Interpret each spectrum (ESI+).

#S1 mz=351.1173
273.0872; 3 | 287.1053; 4 | 289.1168; 2 | 291.0963; 2 | 297.0860; 2 | 305.1120; 4 | 315.0971; 25 [C16H15N2O5+ (loss of 2 H2O)] | 333.1076; 100 [C16H17N2O6+ (loss of H2O)] | 351.1179; 25 [C16H19N2O7+ (precursor)]
Result: Ion formula C16H19N2O7+; adduct and structure open. It comes off at 2.8 min.

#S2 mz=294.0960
55.0182; 4 [C3H3O+] | 70.0650; 3 [C4H8N+] | 72.0810; 3 | 83.0493; 4 [C5H7O+] | 87.0447; 3 [C4H7O2+] | 124.0758; 19 [C7H10NO+] | 130.0495; 5 [C5H8NO3+] | 134.0598; 33 [C8H8NO+] | 147.0443; 4 [C9H7O2+] | 147.0923; 4 | 162.0548; 3 [C9H8NO2+] | 165.0547; 36 [C9H9O3+] | 178.0856; 23 [C10H12NO2+] | 202.0860; 16 [C12H12NO2+ (loss of C2H4O4)] | 204.1018; 48 [C12H14NO2+ (loss of C2H2O4)] | 206.0451; 28 [C10H8NO4+ (loss of C4H8O2)] | 222.1128; 5 [C12H16NO3+ (loss of C2O3)] | 230.0809; 13 [C13H12NO3+ (loss of CH2O2 + H2O)] | 232.0974; 4 [C13H14NO3+ (loss of CH2O3)] | 234.0407; 4 | 248.0911; 73 [C13H14NO4+ (loss of CH2O2)] | 250.1072; 20 [C13H16NO4+ (loss of CO2)] | 275.1386; 6 | 276.0862; 75 [C14H14NO5+ (loss of H2O)] | 276.1224; 6 | 276.1939; 4 | 294.0965; 100 [C14H16NO6+ (precursor)]
Result: C14H16NO6+; most likely C14H15NO6 as [M+H]+. No structure assigned. It comes off at 2.9 min.

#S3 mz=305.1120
113.0596; 8 [C6H9O2+] | 120.0445; 32 [C7H6NO+] | 121.0524; 27 [C7H7NO+•] | 122.0600; 17 [C7H8NO+] | 123.0678; 9 | 124.0758; 14 [C7H10NO+] | 136.0756; 9 [C8H10NO+] | 138.0547; 18 [C7H8NO2+] | 139.0754; 9 [C8H11O2+] | 140.0706; 17 [C7H10NO2+] | 141.0783; 27 | 142.0862; 31 [C7H12NO2+] | 154.0862; 20 [C8H12NO2+] | 164.0343; 18 [C8H6NO3+] | 164.0705; 31 [C9H10NO2+] | 165.0419; 7 | 188.0726; 10 | 216.1019; 49 [C13H14NO2+ (loss of C2H3NO3)] | 243.1124; 46 [C14H15N2O2+ (loss of CH2O3)] | 244.0971; 8 [C14H14NO3+ (loss of CH3NO2)] | 245.0914; 11 [C13H13N2O3+ (loss of C2H4O2)] | 260.0914; 100 [C14H14NO4+ (loss of CH3NO)] | 261.1237; 16 [C14H17N2O3+ (loss of CO2)] | 286.1266; 11 | 287.1019; 66 [C15H15N2O4+ (loss of H2O)] | 287.1343; 7 | 288.0864; 22 [C15H14NO5+ (loss of NH3)] | 305.1129; 96 [C15H17N2O5+ (precursor)]
Result: Ion formula C15H17N2O5+; adduct and structure open. It comes off at 2.9 min.

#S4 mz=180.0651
56.9651; 91 | 80.0494; 4 | 97.9913; 76 | 106.0650; 14 [C7H8N+ (loss of C2H2O3)] | 108.0443; 100 [C6H6NO+ (loss of C3H4O2)] | 113.9635; 3 | 115.0241; 3 | 116.0018; 25 | 116.9722; 3 | 120.0808; 2 | 124.0392; 2 | 124.0758; 2 | 133.0345; 14 | 134.0369; 3 | 134.0599; 50 [C8H8NO+ (loss of CH2O2)] | 138.0398; 5 | 139.0402; 3 | 139.9238; 6 | 152.0705; 79 [C8H10NO2+ (loss of CO)] | 156.0504; 14 | 157.0519; 6 | 162.0540; 3 | 163.0181; 3 | 180.0654; 22 [C9H10NO3+ (precursor)]
Result: Ion formula C9H10NO3+; adduct and structure open. It comes off at 2.9 min.

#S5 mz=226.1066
69.0699; 5 [C5H9+] | 71.0492; 16 [C4H7O+] | 91.0539; 7 [C7H7+] | 93.0700; 4 | 95.0853; 4 | 107.0852; 4 | 110.0601; 39 [C6H8NO+] | 112.0393; 30 [C5H6NO2+] | 119.0489; 7 [C8H7O+] | 119.0851; 2 | 121.1013; 4 | 122.0594; 4 [C7H8NO+] | 140.0704; 15 [C7H10NO2+ (loss of C4H6O2)] | 143.9188; 12 | 151.0753; 100 [C9H11O2+ (loss of C2H5NO2)] | 152.0793; 18 | 161.9300; 7 | 162.0543; 5 [C9H8NO2+ (loss of C2H8O2)] | 165.0786; 8 | 166.0853; 5 [C9H12NO2+ (loss of C2H4O2)] | 180.0648; 4 [C9H10NO3+ (loss of C2H6O)] | 180.1016; 37 [C10H14NO2+ (loss of CH2O2)] | 185.1275; 3 | 207.1374; 4 | 208.0598; 7 | 208.0954; 20 | 209.0435; 6 | 226.1064; 85 [C11H16NO4+ (precursor)]
Result: C11H16NO4+; most likely C11H15NO4 as [M+H]+. No structure assigned. It comes off at 2.9 min.

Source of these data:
Sample origin: Equus quagga boehmi
Instrument: Q Exactive
Sample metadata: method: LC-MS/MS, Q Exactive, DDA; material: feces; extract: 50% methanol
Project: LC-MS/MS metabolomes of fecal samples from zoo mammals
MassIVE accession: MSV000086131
